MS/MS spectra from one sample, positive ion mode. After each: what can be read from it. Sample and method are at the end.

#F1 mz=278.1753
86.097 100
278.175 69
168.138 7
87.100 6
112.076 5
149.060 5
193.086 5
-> The ion is C16H24NO3+. Retention time: 218 s.
Assigned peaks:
m/z 86.097 C5H12N+
m/z 112.076 C6H10NO+
m/z 149.060 C9H9O2+
m/z 168.138 C10H18NO+
m/z 193.086 C11H13O3+ (C5H11N lost)
m/z 278.175 C16H24NO3+ (precursor)

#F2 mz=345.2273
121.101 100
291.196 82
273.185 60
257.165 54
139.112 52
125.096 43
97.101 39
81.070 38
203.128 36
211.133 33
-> Ion C18H33O6+, likely [M+H]+ of C18H32O6; structure open. Retention time: 219 s.
Assigned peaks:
m/z 81.070 C6H9+
m/z 97.101 C7H13+
m/z 121.101 C9H13+
m/z 125.096 C8H13O+
m/z 139.112 C9H15O+
m/z 203.128 C10H19O4+
m/z 211.133 C12H19O3+
m/z 273.185 C18H25O2+ (H8O4 lost)
m/z 291.196 C18H27O3+ (3 H2O lost)
Chance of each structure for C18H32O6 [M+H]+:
delta14-9-PhytoF, CCC(O)C=CC(O)C1CC(O)C(CCCCCCCC(=O)O)O1 (13%)
FA 18:2+4O, CCC(O)C1CC(O)C(C=CC(O)CCCCCCCC(=O)O)O1 (8%)
delta10-13-PhytoF, CCC1OC(C(O)C=CC(O)CCCCCCCC(=O)O)CC1O (6%)
delta14-10-PhytoF, CCC(O)C=CC1OC(C(O)CCCCCCCC(=O)O)CC1O (4%)
none of these (69%)

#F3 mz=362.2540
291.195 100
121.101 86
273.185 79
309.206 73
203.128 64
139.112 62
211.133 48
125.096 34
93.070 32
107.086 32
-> The ion is C18H36NO6+. Retention time: 220 s.
Assigned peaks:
m/z 93.070 C7H9+
m/z 107.086 C8H11+
m/z 121.101 C9H13+
m/z 125.096 C8H13O+
m/z 139.112 C9H15O+
m/z 203.128 C10H19O4+
m/z 273.185 C18H25O2+ (H11NO4 lost)
m/z 291.195 C18H27O3+ (H9NO3 lost)
m/z 309.206 C18H29O4+ (2 H2O + NH3 lost)

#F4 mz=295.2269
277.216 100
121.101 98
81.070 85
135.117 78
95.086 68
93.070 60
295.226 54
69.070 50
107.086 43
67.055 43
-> The ion is C18H31O3+. Retention time: 222 s.
Assigned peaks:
m/z 67.055 C5H7+
m/z 69.070 C5H9+
m/z 81.070 C6H9+
m/z 93.070 C7H9+
m/z 95.086 C7H11+
m/z 107.086 C8H11+
m/z 121.101 C9H13+
m/z 135.117 C10H15+
m/z 277.216 C18H29O2+ (H2O lost)
m/z 295.226 C18H31O3+ (precursor)

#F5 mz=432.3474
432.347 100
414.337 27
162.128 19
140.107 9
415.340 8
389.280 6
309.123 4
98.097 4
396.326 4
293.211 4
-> Ion C27H46NO3+, likely [M+H]+ of C27H45NO3; structure open. Retention time: 223 s.
Assigned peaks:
m/z 98.097 C6H12N+
m/z 140.107 C8H14NO+
m/z 162.128 C11H16N+
m/z 293.211 C18H29O3+
m/z 396.326 C27H42NO+ (2 H2O lost)
m/z 414.337 C27H44NO2+ (H2O lost)
m/z 432.347 C27H46NO3+ (precursor)

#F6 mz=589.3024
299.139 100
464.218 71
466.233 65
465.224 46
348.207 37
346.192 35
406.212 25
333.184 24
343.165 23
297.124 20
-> Ion C33H41N4O6+, likely [M+H]+ of C33H40N4O6; structure open. Retention time: 223 s.
Assigned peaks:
m/z 297.124 C17H17N2O3+
m/z 299.139 C17H19N2O3+
m/z 333.184 C21H23N3O+•
m/z 343.165 C19H23N2O4+
m/z 346.192 C22H24N3O+
m/z 348.207 C22H26N3O+
m/z 406.212 C24H28N3O3+
m/z 464.218 C26H30N3O5+
m/z 466.233 C26H32N3O5+

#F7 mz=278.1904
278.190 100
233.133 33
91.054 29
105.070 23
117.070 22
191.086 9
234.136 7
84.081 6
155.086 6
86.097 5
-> Amitriptyline, C20H23N, [M+H]+, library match (level 2). SMILES CN(C)CCC=C1c2ccccc2CCc2ccccc21. Retention time: 225 s.
Assigned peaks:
m/z 84.081 C5H10N+
m/z 91.054 C7H7+ benzyl/tropylium
m/z 105.070 C8H9+
m/z 117.070 C9H9+
m/z 155.086 C12H11+
m/z 191.086 C15H11+ (C5H13N lost)
m/z 233.133 C18H17+ (C2H7N lost)
m/z 278.190 C20H24N+ (precursor)

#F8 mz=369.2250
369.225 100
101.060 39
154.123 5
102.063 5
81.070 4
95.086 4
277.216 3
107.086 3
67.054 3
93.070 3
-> Ion C18H34NaO6+, likely [M+Na]+ of C18H34O6; structure open. Another ion of the same compound would help confirm this. Retention time: 227 s.
Assigned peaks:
m/z 67.054 C5H7+
m/z 81.070 C6H9+
m/z 93.070 C7H9+
m/z 95.086 C7H11+
m/z 101.060 C5H9O2+
m/z 107.086 C8H11+
m/z 277.216 C18H29O2+ (H5NaO4 lost)
m/z 369.225 C18H34NaO6+ (precursor)

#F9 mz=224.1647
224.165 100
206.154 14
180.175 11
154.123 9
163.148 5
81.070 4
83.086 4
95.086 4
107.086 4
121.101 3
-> The ion is C13H22NO2+. Retention time: 227 s.
Assigned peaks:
m/z 81.070 C6H9+
m/z 83.086 C6H11+
m/z 95.086 C7H11+
m/z 107.086 C8H11+
m/z 121.101 C9H13+
m/z 154.123 C9H16NO+ (C4H6O lost)
m/z 163.148 C12H19+ (CH3NO2 lost)
m/z 180.175 C12H22N+ (CO2 lost)
m/z 206.154 C13H20NO+ (H2O lost)
m/z 224.165 C13H22NO2+ (precursor)

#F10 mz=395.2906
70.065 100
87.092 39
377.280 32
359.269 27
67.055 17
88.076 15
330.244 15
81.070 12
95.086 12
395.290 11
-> Ion C22H39N2O4+, likely [M+H]+ of C22H38N2O4; structure open. Retention time: 230 s.
Assigned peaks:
m/z 67.055 C5H7+
m/z 70.065 C4H8N+
m/z 81.070 C6H9+
m/z 87.092 C4H11N2+
m/z 88.076 C4H10NO+
m/z 95.086 C7H11+
m/z 330.244 C21H32NO2+ (CH7NO2 lost)
m/z 359.269 C22H35N2O2+ (2 H2O lost)
m/z 377.280 C22H37N2O3+ (H2O lost)
m/z 395.290 C22H39N2O4+ (precursor)

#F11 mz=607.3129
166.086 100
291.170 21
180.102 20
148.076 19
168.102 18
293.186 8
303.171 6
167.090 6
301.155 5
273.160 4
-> The ion is C33H43N4O7+. Class: Tetrapyrroles and derivatives. Retention time: 232 s.
Assigned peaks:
m/z 148.076 C9H10NO+
m/z 166.086 C9H12NO2+
m/z 168.102 C9H14NO2+
m/z 180.102 C10H14NO2+
m/z 273.160 C16H21N2O2+
m/z 291.170 C16H23N2O3+
m/z 293.186 C16H25N2O3+
m/z 301.155 C17H21N2O3+
m/z 303.171 C17H23N2O3+

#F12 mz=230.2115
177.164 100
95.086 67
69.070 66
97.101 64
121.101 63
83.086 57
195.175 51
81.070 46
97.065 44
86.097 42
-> The ion is C13H28NO2+. Class: Fatty Acyls. Retention time: 234 s.
Assigned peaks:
m/z 69.070 C5H9+
m/z 81.070 C6H9+
m/z 83.086 C6H11+
m/z 86.097 C5H12N+
m/z 95.086 C7H11+
m/z 97.065 C6H9O+
m/z 97.101 C7H13+
m/z 121.101 C9H13+
m/z 177.164 C13H21+ (2 H2O + NH3 lost)
m/z 195.175 C13H23O+ (H2O + NH3 lost)

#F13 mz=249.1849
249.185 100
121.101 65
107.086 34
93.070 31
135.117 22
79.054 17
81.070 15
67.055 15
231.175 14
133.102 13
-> Formula only (level 4): ion C16H25O2+; adduct uncertain. Retention time: 234 s.
Assigned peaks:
m/z 67.055 C5H7+
m/z 79.054 C6H7+
m/z 81.070 C6H9+
m/z 93.070 C7H9+
m/z 107.086 C8H11+
m/z 121.101 C9H13+
m/z 133.102 C10H13+
m/z 135.117 C10H15+
m/z 231.175 C16H23O+ (H2O lost)
m/z 249.185 C16H25O2+ (precursor)

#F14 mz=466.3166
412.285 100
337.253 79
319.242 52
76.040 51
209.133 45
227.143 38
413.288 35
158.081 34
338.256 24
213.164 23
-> [M+H]+ of glycocholic acid (C26H43NO6); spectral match. CC(CCC(=O)NCC(=O)O)C1CCC2C3C(O)CC4CC(O)CCC4(C)C3CC(O)C12C. Retention time: 235 s.
Assigned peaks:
m/z 76.040 C2H6NO2+
m/z 158.081 C7H12NO3+ (piece *C(C)CCC(=O)NCC(=O)O)
m/z 209.133 C16H17+
m/z 213.164 C16H21+
m/z 227.143 C16H19O+
m/z 319.242 C24H31+
m/z 337.253 C24H33O+
m/z 412.285 C26H38NO3+ (3 H2O lost)

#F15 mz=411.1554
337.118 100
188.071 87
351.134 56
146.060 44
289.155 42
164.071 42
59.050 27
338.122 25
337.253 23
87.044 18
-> The ion is C22H23N2O6+. Retention time: 236 s.
Assigned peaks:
m/z 59.050 C3H7O+
m/z 87.044 C4H7O2+
m/z 146.060 C9H8NO+
m/z 164.071 C9H10NO2+
m/z 188.071 C11H10NO2+
m/z 337.118 C19H17N2O4+ (C3H6O2 lost)
m/z 351.134 C20H19N2O4+ (C2H4O2 lost)

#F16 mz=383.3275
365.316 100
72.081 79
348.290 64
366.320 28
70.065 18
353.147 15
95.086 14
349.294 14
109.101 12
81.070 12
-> Ion C22H43N2O3+, likely [M+H]+ of C22H42N2O3; structure open. Retention time: 237 s.
Assigned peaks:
m/z 70.065 C4H8N+
m/z 72.081 C4H10N+
m/z 81.070 C6H9+
m/z 95.086 C7H11+
m/z 109.101 C8H13+
m/z 348.290 C22H38NO2+ (H2O + NH3 lost)
m/z 365.316 C22H41N2O2+ (H2O lost)

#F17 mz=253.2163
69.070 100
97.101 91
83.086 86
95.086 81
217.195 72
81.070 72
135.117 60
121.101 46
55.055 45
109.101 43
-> The ion is C16H29O2+. Retention time: 238 s.
Assigned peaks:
m/z 55.055 C4H7+
m/z 69.070 C5H9+
m/z 81.070 C6H9+
m/z 83.086 C6H11+
m/z 95.086 C7H11+
m/z 97.101 C7H13+
m/z 109.101 C8H13+
m/z 121.101 C9H13+
m/z 135.117 C10H15+
m/z 217.195 C16H25+ (2 H2O lost)

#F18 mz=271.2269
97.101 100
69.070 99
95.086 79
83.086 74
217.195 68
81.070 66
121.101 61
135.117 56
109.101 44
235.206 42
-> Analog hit: 16-hydroxypalmitic acid | O=C(O)CCCCCCCCCCCCCCCO | [M+H]+ | delta -2.0157 | -H2. That gives C16H30O3 ([M+H]+). Most simply two fewer hydrogens (one more ring or double bond), position undetermined. The scaffold is a hypothesis. Retention time: 238 s.
Assigned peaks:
m/z 69.070 C5H9+
m/z 81.070 C6H9+
m/z 83.086 C6H11+
m/z 95.086 C7H11+
m/z 97.101 C7H13+
m/z 109.101 C8H13+
m/z 121.101 C9H13+
m/z 135.117 C10H15+
m/z 217.195 C16H25+ (3 H2O lost)
m/z 235.206 C16H27O+ (2 H2O lost)

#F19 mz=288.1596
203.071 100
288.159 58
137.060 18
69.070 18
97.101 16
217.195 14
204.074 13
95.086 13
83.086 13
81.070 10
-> The ion is C17H22NO3+. Retention time: 240 s.
Assigned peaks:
m/z 69.070 C5H9+
m/z 81.070 C6H9+
m/z 83.086 C6H11+
m/z 95.086 C7H11+
m/z 97.101 C7H13+
m/z 137.060 C8H9O2+
m/z 203.071 C12H11O3+ (C5H11N lost)
m/z 288.159 C17H22NO3+ (precursor)

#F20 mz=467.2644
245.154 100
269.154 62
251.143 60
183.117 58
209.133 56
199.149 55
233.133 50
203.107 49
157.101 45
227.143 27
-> Ion C25H39O8+, likely [M+H]+ of C25H38O8; structure open. Retention time: 241 s.
Assigned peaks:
m/z 157.101 C12H13+
m/z 183.117 C14H15+
m/z 199.149 C15H19+
m/z 203.107 C13H15O2+
m/z 209.133 C16H17+
m/z 227.143 C16H19O+
m/z 233.133 C18H17+
m/z 245.154 C16H21O2+
m/z 251.143 C18H19O+

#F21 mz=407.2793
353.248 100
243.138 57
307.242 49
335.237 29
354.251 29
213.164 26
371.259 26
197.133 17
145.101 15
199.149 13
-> Level 2: 3-alpha-7-beta-12-keto | C24H38O5 | [M+H]+ | CC(CCC(=O)O)C1CCC2C3C(O)CC4CC(O)CCC4(C)C3CC(=O)C12C. Retention time: 241 s.
Assigned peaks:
m/z 145.101 C11H13+
m/z 197.133 C15H17+
m/z 199.149 C15H19+
m/z 213.164 C16H21+
m/z 307.242 C23H31+
m/z 335.237 C24H31O+ (H8O4 lost)
m/z 353.248 C24H33O2+ (3 H2O lost)
m/z 371.259 C24H35O3+ (2 H2O lost)

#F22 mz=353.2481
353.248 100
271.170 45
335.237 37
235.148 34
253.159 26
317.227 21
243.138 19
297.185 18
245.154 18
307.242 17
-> The ion is C24H33O2+. May be an in-source fragment. Retention time: 241 s.
Assigned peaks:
m/z 235.148 C18H19+
m/z 243.138 C16H19O2+
m/z 245.154 C16H21O2+
m/z 253.159 C18H21O+
m/z 271.170 C18H23O2+ (C6H10 lost)
m/z 297.185 C20H25O2+ (C4H8 lost)
m/z 307.242 C23H31+ (CH2O2 lost)
m/z 317.227 C24H29+ (2 H2O lost)
m/z 335.237 C24H31O+ (H2O lost)
m/z 353.248 C24H33O2+ (precursor)

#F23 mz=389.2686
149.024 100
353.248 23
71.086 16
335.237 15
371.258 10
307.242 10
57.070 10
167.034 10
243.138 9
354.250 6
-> The ion is C24H37O4+. Retention time: 242 s.
Assigned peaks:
m/z 57.070 C4H9+
m/z 71.086 C5H11+
m/z 149.024 C8H5O3+
m/z 167.034 C8H7O4+
m/z 243.138 C16H19O2+
m/z 307.242 C23H31+ (CH6O4 lost)
m/z 335.237 C24H31O+ (3 H2O lost)
m/z 353.248 C24H33O2+ (2 H2O lost)
m/z 371.258 C24H35O3+ (H2O lost)

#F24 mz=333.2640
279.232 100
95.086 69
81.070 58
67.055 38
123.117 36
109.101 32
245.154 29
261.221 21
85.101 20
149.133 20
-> Ion C18H37O5+, likely [M+H]+ of C18H36O5; structure open. Class: Fatty Acyls. Retention time: 243 s.
Assigned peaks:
m/z 67.055 C5H7+
m/z 81.070 C6H9+
m/z 85.101 C6H13+
m/z 95.086 C7H11+
m/z 109.101 C8H13+
m/z 123.117 C9H15+
m/z 149.133 C11H17+
m/z 261.221 C18H29O+ (H8O4 lost)
m/z 279.232 C18H31O2+ (3 H2O lost)
Chance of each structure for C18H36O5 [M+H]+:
CCCCCC(O)C(O)CC(O)CCCCCCCCC(=O)O (in silico) (5%)
9,10,13-trihydroxystearic acid, CCCCCC(O)CCC(O)C(O)CCCCCCCC(=O)O (4%)
9,12,13-trihydroxyoctadecanoic acid, CCCCCC(O)C(O)CCC(O)CCCCCCCC(=O)O (in silico) (3%)
none of these (88%)

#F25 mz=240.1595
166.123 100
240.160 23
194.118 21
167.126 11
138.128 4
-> Ion C13H22NO3+, likely [M+H]+ of C13H21NO3; structure open. Class: Carboxylic acids and derivatives. Retention time: 243 s.
Assigned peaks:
m/z 138.128 C9H16N+
m/z 166.123 C10H16NO+ (C3H6O2 lost)
m/z 194.118 C11H16NO2+ (C2H6O lost)
m/z 240.160 C13H22NO3+ (precursor)
Chance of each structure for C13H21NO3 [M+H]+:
ethyl 2-(3-oxo-2-azaspiro[4.5]decan-2-yl)acetate, CCOC(=O)CN1CC2(CCCCC2)CC1=O (11%)
none of these (89%)

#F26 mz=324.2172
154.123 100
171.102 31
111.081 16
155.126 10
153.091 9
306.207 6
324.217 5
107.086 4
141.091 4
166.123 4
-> The ion is C18H30NO4+. Retention time: 243 s.
Assigned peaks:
m/z 107.086 C8H11+
m/z 111.081 C7H11O+
m/z 153.091 C9H13O2+
m/z 154.123 C9H16NO+
m/z 171.102 C9H15O3+
m/z 306.207 C18H28NO3+ (H2O lost)
m/z 324.217 C18H30NO4+ (precursor)

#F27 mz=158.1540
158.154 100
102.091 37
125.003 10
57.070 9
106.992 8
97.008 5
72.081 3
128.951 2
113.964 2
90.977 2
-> The ion is C9H20NO+. Retention time: 245 s.
Assigned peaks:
m/z 57.070 C4H9+
m/z 72.081 C4H10N+ (C5H10O lost)
m/z 102.091 C5H12NO+ (C4H8 lost)
m/z 158.154 C9H20NO+ (precursor)

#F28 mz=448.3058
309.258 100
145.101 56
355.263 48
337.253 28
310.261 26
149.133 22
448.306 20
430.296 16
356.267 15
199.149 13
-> The ion is C26H42NO5+. Class: Steroids and steroid derivatives. Retention time: 251 s.
Assigned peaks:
m/z 145.101 C11H13+
m/z 149.133 C11H17+
m/z 199.149 C15H19+
m/z 309.258 C23H33+
m/z 337.253 C24H33O+
m/z 355.263 C24H35O2+ (C2H7NO3 lost)
m/z 430.296 C26H40NO4+ (H2O lost)
m/z 448.306 C26H42NO5+ (precursor)

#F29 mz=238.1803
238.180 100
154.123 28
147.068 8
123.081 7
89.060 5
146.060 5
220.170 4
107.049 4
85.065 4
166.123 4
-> The ion is C14H24NO2+. Retention time: 252 s.
Assigned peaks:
m/z 85.065 C5H9O+
m/z 107.049 C7H7O+
m/z 123.081 C8H11O+
m/z 154.123 C9H16NO+ (C5H8O lost)
m/z 166.123 C10H16NO+ (C4H8O lost)
m/z 220.170 C14H22NO+ (H2O lost)
m/z 238.180 C14H24NO2+ (precursor)

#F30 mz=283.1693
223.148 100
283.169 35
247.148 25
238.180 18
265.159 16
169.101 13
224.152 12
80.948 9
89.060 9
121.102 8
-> The ion is C19H23O2+. Retention time: 253 s.
Assigned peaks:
m/z 121.102 C9H13+
m/z 169.101 C13H13+
m/z 223.148 C17H19+ (C2H4O2 lost)
m/z 247.148 C19H19+ (2 H2O lost)
m/z 265.159 C19H21O+ (H2O lost)
m/z 283.169 C19H23O2+ (precursor)

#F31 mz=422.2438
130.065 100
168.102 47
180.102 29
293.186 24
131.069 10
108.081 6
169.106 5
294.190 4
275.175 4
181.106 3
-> Ion C25H32N3O3+, likely [M+H]+ of C25H31N3O3; structure open. Retention time: 254 s.
Assigned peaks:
m/z 108.081 C7H10N+
m/z 130.065 C9H8N+
m/z 168.102 C9H14NO2+
m/z 180.102 C10H14NO2+
m/z 293.186 C16H25N2O3+

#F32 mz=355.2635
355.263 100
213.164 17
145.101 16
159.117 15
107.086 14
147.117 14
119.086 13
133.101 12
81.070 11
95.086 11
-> The ion is C24H35O2+. May be an in-source fragment. Retention time: 256 s.
Assigned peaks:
m/z 81.070 C6H9+
m/z 95.086 C7H11+
m/z 107.086 C8H11+
m/z 119.086 C9H11+
m/z 133.101 C10H13+
m/z 145.101 C11H13+
m/z 147.117 C11H15+
m/z 159.117 C12H15+
m/z 213.164 C16H21+
m/z 355.263 C24H35O2+ (precursor)

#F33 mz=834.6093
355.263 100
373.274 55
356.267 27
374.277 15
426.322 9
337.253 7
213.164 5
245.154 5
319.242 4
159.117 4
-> The ion is C48H84NO10+. Retention time: 257 s.
Assigned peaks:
m/z 213.164 C16H21+
m/z 245.154 C16H21O2+
m/z 319.242 C24H31+
m/z 337.253 C24H33O+
m/z 355.263 C24H35O2+
m/z 373.274 C24H37O3+
m/z 426.322 C24H44NO5+

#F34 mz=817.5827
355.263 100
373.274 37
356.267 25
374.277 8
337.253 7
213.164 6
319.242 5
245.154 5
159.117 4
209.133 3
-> The ion is C48H81O10+. Class: Steroids and steroid derivatives. Retention time: 257 s.
Assigned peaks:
m/z 213.164 C16H21+
m/z 245.154 C16H21O2+
m/z 319.242 C24H31+
m/z 337.253 C24H33O+
m/z 355.263 C24H35O2+
m/z 373.274 C24H37O3+
Chance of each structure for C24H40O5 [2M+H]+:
cholic acid, CC(CCC(=O)O)C1CCC2C3C(O)CC4CC(O)CCC4(C)C3CC(O)C12C (30%)
none of these (70%)

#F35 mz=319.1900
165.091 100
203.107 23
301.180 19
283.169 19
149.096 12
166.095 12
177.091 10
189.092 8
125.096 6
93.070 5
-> The ion is C19H27O4+. Retention time: 258 s.
Assigned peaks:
m/z 93.070 C7H9+
m/z 125.096 C8H13O+
m/z 149.096 C10H13O+
m/z 165.091 C10H13O2+
m/z 177.091 C11H13O2+
m/z 189.092 C12H13O2+
m/z 203.107 C13H15O2+
m/z 283.169 C19H23O2+ (2 H2O lost)
m/z 301.180 C19H25O3+ (H2O lost)

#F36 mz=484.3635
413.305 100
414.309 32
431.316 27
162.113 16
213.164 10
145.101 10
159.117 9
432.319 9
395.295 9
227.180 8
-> Ion C27H50NO6+, likely [M+NH4]+ of C27H46O6; structure open. Class: Steroids and steroid derivatives. Retention time: 258 s.
Assigned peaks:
m/z 145.101 C11H13+
m/z 159.117 C12H15+
m/z 162.113 C7H16NO3+
m/z 213.164 C16H21+
m/z 227.180 C17H23+
m/z 395.295 C27H39O2+ (H11NO4 lost)
m/z 413.305 C27H41O3+ (H9NO3 lost)
m/z 431.316 C27H43O4+ (2 H2O + NH3 lost)
Chance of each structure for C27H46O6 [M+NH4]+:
CC(CCC(O)C(C)C(=O)O)C1CCC2C3C(O)CC4CC(O)CCC4(C)C3CC(O)C12C (13%)
CC(CCCC(C)(O)C(=O)O)C1CCC2C3C(O)CC4CC(O)CCC4(C)C3CC(O)C12C (11%)
CC(CCC(O)C(C)C(=O)O)C1C(O)CC2C3C(O)CC4CC(O)CCC4(C)C3CCC21C (3%)
none of these (73%)

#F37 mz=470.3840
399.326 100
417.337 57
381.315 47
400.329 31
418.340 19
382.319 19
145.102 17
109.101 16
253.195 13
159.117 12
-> Ion C27H52NO5+, likely [M+NH4]+ of C27H48O5; structure open. Retention time: 260 s.
Assigned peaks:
m/z 109.101 C8H13+
m/z 145.102 C11H13+
m/z 159.117 C12H15+
m/z 253.195 C19H25+
m/z 381.315 C27H41O+ (H11NO4 lost)
m/z 399.326 C27H43O2+ (H9NO3 lost)
m/z 417.337 C27H45O3+ (2 H2O + NH3 lost)
Chance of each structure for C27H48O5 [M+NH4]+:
5beta-Bufol, CC(CCCC(C)(O)CO)C1CCC2C3C(O)CC4CC(O)CCC4(C)C3CC(O)C12C (14%)
5b-Cholestane-3a,7a,12a,24,25-pentol, CC(CCC(O)C(C)(C)O)C1CCC2C3C(O)CC4CC(O)CCC4(C)C3CC(O)C12C (8%)
5b-Cholestane-3a,7a,12a,23R,25-pentol, CC(CC(O)CC(C)(C)O)C1CCC2C3C(O)CC4CC(O)CCC4(C)C3CC(O)C12C (5%)
5beta-cholestane-3alpha,7alpha,12alpha,24,26-pentol, CC(CO)C(O)CCC(C)C1CCC2C3C(O)CC4CC(O)CCC4(C)C3CC(O)C12C (4%)
none of these (69%)

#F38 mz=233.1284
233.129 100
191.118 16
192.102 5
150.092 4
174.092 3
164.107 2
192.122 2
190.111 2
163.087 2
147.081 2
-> The ion is C13H17N2O2+. Retention time: 260 s.
Assigned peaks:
m/z 147.081 C10H11O+ (C3H6N2O lost)
m/z 150.092 C9H12NO+ (C4H5NO lost)
m/z 163.087 C9H11N2O+ (C4H6O lost)
m/z 164.107 C10H14NO+ (C3H3NO lost)
m/z 174.092 C11H12NO+ (C2H5NO lost)
m/z 190.111 C11H14N2O+•
m/z 191.118 C11H15N2O+ (C2H2O lost)
m/z 192.102 C11H14NO2+ (C2H3N lost)
m/z 233.129 C13H17N2O2+ (precursor)

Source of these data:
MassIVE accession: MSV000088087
